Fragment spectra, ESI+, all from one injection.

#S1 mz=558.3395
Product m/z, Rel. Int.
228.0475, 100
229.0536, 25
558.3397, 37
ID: No annotation. RT = 19.1 min

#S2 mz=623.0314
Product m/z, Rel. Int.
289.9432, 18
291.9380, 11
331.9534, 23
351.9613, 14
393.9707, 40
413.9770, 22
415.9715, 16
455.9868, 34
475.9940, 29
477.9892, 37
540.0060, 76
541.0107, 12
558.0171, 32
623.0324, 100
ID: No confident match or formula. RT = 19.3 min

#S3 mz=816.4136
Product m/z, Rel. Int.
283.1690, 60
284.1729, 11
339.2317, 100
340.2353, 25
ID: No annotation. RT = 19.4 min

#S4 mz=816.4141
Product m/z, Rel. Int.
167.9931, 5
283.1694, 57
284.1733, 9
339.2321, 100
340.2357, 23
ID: Unknown. RT = 19.3 min

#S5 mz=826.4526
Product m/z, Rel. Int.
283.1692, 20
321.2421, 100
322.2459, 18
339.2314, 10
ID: Unknown. RT = 19.0 min

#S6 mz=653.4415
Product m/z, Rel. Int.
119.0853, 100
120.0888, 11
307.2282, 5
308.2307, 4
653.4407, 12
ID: Not annotated. RT = 19.3 min

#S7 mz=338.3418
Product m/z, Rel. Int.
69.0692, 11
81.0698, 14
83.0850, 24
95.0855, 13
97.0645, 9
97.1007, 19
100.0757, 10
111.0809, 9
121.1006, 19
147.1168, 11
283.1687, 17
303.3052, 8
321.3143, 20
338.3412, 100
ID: C22H44NO+; most likely C22H43NO as [M+H]+. No structure assigned. Class: Fatty Acyls. (p = 0.92). RT = 19.5 min.
Annotated peaks: 338.3412: precursor; 321.3143: C22H41O+ loss of NH3; 147.1168: C11H15+; 121.1006: C9H13+; 111.0809: C7H11O+; 100.0757: C5H10NO+; 97.1007: C7H13+; 97.0645: C6H9O+; 95.0855: C7H11+; 83.0850: C6H11+; 81.0698: C6H9+; 69.0692: C5H9+

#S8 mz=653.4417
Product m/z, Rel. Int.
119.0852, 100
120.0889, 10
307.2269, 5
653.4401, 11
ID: No annotation. RT = 19.3 min

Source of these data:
Organism: Burkholderia cenocepacia
MS platform: impact II
Method: positive mode, impact II
Strain: J2315
Extract: C18 SPE
Medium: M9 minimal medium
Title: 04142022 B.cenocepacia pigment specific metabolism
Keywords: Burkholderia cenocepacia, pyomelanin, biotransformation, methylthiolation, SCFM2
